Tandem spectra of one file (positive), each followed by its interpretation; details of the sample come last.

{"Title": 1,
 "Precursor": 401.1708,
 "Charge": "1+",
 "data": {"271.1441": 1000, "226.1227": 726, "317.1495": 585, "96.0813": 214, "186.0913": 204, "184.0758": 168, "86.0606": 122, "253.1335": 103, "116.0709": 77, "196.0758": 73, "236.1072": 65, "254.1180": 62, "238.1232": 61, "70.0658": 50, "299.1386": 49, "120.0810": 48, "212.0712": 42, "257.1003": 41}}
The ion is C21H25N2O6+. It comes off at 556 s.

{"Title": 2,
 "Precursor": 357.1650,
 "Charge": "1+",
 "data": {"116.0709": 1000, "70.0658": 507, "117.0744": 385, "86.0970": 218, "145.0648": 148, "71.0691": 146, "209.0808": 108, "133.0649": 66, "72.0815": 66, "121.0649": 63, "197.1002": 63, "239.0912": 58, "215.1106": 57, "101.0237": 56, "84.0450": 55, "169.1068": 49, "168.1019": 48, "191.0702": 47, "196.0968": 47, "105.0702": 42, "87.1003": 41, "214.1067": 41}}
Fragment formulas: 116.0709 C5H10NO2+, 86.0970 C5H12N+, 70.0658 C4H8N+. C16H25N2O7+; most likely C16H24N2O7 as [M+H]+. No structure assigned. Likely class: Carboxylic acids and derivatives. It comes off at 558 s.

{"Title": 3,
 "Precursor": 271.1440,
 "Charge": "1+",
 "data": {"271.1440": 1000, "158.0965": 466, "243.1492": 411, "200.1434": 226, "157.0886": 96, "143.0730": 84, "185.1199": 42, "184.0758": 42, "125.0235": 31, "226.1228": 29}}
The ion is C16H19N2O2+. Likely class: Indoles and derivatives. It comes off at 559 s.

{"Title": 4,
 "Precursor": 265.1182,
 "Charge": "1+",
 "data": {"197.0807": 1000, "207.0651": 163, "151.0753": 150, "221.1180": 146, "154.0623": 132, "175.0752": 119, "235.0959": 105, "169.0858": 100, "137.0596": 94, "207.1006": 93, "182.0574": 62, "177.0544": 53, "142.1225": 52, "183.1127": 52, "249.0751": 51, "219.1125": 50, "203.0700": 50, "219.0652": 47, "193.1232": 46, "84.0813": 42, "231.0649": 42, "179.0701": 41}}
Fragments: 207.0651 C11H11O4+, 197.0807 C10H13O4+, 175.0752 C11H11O2+, 151.0753 C9H11O2+. C13H17N2O4+; most likely C13H16N2O4 as [M+H]+. No structure assigned. It comes off at 565 s.

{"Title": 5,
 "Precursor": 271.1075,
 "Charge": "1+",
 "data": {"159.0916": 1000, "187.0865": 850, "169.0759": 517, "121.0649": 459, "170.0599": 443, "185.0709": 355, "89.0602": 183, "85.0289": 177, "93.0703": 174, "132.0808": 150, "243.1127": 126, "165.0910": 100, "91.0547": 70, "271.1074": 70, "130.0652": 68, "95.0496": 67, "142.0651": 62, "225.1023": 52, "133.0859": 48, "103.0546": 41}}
Fragments: 187.0865 C11H11N2O+, 159.0916 C10H11N2+. C15H15N2O3+; most likely C15H14N2O3 as [M+H]+. No structure assigned. It comes off at 568 s.
Structure candidates for C15H14N2O3 [M+H]+, most likely first: 2-(but-2-ynoylamino)-3-(1H-indol-3-yl)propanoic acid, CC#CC(=O)NC(Cc1c[nH]c2ccccc12)C(=O)O (14%); CC(=O)CC(=O)N(C=O)C=Cc1c[nH]c2ccccc12 (in silico) (8%); none of these (78%)

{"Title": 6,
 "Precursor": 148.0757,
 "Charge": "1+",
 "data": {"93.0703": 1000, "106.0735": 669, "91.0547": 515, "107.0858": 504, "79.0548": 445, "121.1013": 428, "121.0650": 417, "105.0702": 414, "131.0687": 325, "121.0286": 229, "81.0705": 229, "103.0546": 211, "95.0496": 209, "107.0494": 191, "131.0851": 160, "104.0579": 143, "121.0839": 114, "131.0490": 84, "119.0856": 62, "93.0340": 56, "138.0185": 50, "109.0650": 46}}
Peaks explained: 121.0650 C8H9O+, 105.0702 C8H9+, 93.0703 C7H9+, 91.0547 C7H7+, 81.0705 C6H9+, 79.0548 C6H7+. The ion is C9H10NO+. It comes off at 571 s.

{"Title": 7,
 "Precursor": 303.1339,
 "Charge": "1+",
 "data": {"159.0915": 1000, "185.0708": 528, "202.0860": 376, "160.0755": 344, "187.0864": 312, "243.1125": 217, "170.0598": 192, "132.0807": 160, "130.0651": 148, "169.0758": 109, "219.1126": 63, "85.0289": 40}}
C16H19N2O4+; most likely C16H18N2O4 as [M+H]+. No structure assigned. Likely class: Carboxylic acids and derivatives. It comes off at 572 s.
Structure candidates for C16H18N2O4 [M+H]+, most likely first: COC(=O)C(Cc1c[nH]c2ccccc12)NC(=O)CC(C)=O (30%); none of these (70%)

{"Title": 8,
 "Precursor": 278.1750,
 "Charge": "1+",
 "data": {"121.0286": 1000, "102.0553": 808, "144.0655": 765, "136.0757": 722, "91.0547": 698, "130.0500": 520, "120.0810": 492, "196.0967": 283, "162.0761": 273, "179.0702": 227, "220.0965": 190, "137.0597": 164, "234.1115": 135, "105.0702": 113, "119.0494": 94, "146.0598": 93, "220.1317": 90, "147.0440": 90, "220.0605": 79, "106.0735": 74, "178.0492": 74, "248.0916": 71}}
C16H24NO3+; most likely C16H23NO3 as [M+H]+. No structure assigned. It comes off at 572 s.

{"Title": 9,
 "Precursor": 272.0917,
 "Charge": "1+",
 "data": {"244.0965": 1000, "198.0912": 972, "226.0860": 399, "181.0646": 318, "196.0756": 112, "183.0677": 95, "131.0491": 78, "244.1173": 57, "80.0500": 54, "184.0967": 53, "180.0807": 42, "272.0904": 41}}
The ion is C15H14NO4+. Likely class: Carboxylic acids and derivatives. It comes off at 576 s.

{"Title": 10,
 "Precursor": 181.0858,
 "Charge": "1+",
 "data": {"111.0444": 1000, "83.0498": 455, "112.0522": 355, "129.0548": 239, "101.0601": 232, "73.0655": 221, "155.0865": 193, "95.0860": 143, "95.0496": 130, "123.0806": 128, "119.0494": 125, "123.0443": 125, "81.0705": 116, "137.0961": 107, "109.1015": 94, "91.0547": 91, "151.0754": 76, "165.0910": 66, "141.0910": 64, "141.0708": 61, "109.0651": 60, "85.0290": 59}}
Main product ions: 129.0548 C6H9O3+, 111.0444 C6H7O2+, 101.0601 C5H9O2+, 95.0860 C7H11+, 83.0498 C5H7O+, 73.0655 C4H9O+. The ion is C10H13O3+. It comes off at 579 s.

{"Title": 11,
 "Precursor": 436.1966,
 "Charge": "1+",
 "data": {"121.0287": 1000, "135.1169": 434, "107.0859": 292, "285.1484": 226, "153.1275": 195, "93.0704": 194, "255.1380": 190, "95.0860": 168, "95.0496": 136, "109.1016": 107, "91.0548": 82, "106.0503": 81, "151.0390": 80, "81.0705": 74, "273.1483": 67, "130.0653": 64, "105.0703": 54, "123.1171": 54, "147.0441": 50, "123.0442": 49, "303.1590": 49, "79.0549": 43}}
Fragment formulas: 135.1169 C10H15+, 121.0287 C7H5O2+, 107.0859 C8H11+. The ion is C22H30NO8+. It comes off at 581 s.

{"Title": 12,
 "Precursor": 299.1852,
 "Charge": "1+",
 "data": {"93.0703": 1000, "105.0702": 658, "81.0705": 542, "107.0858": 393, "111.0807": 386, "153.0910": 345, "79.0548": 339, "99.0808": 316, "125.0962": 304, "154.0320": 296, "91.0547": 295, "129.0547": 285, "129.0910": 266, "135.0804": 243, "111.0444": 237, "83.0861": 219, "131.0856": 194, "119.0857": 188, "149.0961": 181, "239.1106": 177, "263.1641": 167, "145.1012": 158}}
The ion is C16H27O5+. It comes off at 583 s.
Structure candidates for C16H26O5 [M+H]+, most likely first: Artemether, COC1OC2OC3(C)CCC4C(C)CCC(C1C)C24OO3 (44%); none of these (56%)

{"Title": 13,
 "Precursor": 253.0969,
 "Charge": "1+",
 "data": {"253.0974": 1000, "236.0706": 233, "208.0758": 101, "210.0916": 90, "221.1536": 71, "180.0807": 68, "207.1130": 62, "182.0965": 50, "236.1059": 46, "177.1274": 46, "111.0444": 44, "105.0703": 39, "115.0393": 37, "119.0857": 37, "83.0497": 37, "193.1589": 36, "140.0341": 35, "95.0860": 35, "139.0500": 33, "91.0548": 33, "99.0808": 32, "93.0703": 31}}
Fragment formulas: 236.0706 C15H10NO2+, 210.0916 C14H12NO+, 208.0758 C14H10NO+, 180.0807 C13H10N+. C15H13N2O2+; most likely C15H12N2O2 as [M+H]+. No structure assigned. It comes off at 587 s.
Structure candidates for C15H12N2O2 [M+H]+, most likely first: Oxcarbazepine, NC(=O)N1c2ccccc2CC(=O)c2ccccc21 (25%); NC(=O)N1C2=CC3OC3C=C2C=Cc2ccccc21 (8%); Carbamazepine-10,11-epoxide, NC(=O)N1c2ccccc2C2OC2c2ccccc21 (8%); 2-Hydroxycarbamazepine, NC(=O)N1c2ccccc2C=Cc2cc(O)ccc21 (7%); 4-hydroxybenzo[b][1]benzazepine-11-carboxamide, NC(=O)N1c2ccccc2C=Cc2c(O)cccc21 (6%); none of these (46%)

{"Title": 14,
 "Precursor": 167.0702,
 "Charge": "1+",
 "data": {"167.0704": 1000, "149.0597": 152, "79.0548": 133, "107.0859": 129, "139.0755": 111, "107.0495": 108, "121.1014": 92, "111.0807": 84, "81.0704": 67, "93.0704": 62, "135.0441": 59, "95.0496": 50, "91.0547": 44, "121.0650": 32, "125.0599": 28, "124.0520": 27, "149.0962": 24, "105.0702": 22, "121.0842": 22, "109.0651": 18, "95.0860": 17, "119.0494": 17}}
C9H11O3+; most likely C9H10O3 as [M+H]+. No structure assigned. It comes off at 589 s.

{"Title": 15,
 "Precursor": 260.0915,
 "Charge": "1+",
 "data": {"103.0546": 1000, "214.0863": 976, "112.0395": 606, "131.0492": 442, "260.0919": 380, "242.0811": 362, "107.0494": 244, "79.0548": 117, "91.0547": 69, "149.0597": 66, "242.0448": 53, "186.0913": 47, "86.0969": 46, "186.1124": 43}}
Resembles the [M+H]+ spectrum of 3-phenyl-2-pyrrolylpropanoic acid (O=C(O)C(Cc1ccccc1)n1cccc1, m/z 216.1019); the precursor differs by +CO2. Likely C14H13NO4, observed as [M+H]+. The formula is firmer than the structure. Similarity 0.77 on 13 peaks. It comes off at 600 s.

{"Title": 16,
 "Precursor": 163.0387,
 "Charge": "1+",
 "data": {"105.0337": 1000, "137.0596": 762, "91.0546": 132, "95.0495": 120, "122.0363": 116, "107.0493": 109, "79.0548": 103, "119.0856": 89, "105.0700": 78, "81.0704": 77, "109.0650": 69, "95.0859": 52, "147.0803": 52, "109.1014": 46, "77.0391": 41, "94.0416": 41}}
The ion is C9H7O3+. It comes off at 602 s.

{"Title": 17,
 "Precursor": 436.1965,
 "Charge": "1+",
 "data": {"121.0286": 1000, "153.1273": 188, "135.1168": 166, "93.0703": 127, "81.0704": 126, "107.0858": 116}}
The ion is C22H30NO8+. Likely class: Carboxylic acids and derivatives. It comes off at 606 s.

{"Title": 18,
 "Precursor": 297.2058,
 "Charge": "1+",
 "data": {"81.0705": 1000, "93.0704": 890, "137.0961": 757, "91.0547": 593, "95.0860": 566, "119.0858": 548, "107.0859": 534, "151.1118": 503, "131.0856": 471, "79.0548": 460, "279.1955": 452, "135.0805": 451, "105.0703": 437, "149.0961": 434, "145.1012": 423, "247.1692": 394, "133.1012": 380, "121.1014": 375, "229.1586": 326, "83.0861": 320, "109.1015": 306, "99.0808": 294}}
Assigned ions: 93.0704 C7H9+, 81.0705 C6H9+. The ion is C17H29O4+. It comes off at 611 s.

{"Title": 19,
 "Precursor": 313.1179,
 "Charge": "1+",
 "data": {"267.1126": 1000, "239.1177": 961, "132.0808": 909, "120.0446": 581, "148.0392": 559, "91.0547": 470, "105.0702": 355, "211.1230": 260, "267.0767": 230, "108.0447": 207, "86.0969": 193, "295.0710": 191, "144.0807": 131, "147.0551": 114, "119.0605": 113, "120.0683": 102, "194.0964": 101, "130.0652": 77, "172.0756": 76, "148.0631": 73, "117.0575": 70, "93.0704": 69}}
C17H17N2O4+; most likely C17H16N2O4 as [M+H]+. No structure assigned. It comes off at 618 s.

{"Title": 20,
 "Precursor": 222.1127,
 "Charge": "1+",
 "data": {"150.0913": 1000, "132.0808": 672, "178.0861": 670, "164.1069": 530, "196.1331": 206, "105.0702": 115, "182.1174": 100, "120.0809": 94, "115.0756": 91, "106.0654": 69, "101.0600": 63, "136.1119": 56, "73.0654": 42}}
C12H16NO3+; most likely C12H15NO3 as [M+H]+. No structure assigned. It comes off at 619 s.

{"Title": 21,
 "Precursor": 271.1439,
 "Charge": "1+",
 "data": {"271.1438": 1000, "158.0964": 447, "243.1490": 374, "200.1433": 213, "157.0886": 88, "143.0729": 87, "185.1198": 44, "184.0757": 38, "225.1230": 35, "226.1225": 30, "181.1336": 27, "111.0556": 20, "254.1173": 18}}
Main product ions: 243.1490 C15H19N2O+, 158.0964 C11H12N+. The ion is C16H19N2O2+. Likely class: Indoles and derivatives. It comes off at 620 s.

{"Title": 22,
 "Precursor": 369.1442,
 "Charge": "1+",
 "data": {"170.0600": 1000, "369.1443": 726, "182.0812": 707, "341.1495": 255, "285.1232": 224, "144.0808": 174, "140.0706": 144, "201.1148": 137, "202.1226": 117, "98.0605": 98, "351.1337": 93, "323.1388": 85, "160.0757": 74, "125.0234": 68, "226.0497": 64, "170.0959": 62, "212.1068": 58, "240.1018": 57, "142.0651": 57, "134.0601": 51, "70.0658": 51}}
C20H21N2O5+; most likely C20H20N2O5 as [M+H]+. No structure assigned. It comes off at 624 s.

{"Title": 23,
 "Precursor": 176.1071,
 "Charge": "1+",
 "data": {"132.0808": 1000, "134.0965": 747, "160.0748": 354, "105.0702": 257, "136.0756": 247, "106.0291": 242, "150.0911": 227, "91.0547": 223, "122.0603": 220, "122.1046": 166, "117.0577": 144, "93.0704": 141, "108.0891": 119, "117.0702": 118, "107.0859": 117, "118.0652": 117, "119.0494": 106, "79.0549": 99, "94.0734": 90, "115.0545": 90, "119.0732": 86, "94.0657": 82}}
The ion is C11H14NO+. It comes off at 631 s.

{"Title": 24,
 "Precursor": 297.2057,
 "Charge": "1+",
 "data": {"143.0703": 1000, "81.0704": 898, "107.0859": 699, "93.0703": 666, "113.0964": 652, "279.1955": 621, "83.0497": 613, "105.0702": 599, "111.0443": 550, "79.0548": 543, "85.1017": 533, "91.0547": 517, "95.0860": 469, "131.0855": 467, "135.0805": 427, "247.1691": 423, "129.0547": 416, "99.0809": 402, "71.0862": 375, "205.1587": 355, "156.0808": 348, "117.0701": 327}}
Fragments: 143.0703 C7H11O3+, 81.0704 C6H9+. The ion is C17H29O4+. It comes off at 635 s.

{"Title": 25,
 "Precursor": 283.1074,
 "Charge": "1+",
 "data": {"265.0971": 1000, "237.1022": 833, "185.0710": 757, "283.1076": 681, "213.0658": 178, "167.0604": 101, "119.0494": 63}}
Main product ions: 265.0971 C16H13N2O2+, 237.1022 C15H13N2O+. C16H15N2O3+; most likely C16H14N2O3 as [M+H]+. No structure assigned. Likely class: Harmala alkaloids. It comes off at 637 s.

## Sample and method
Study organism: Streptomyces
Mass spectrometer: Q Exactive
Genotype: wild type
Extract: methanol
Study: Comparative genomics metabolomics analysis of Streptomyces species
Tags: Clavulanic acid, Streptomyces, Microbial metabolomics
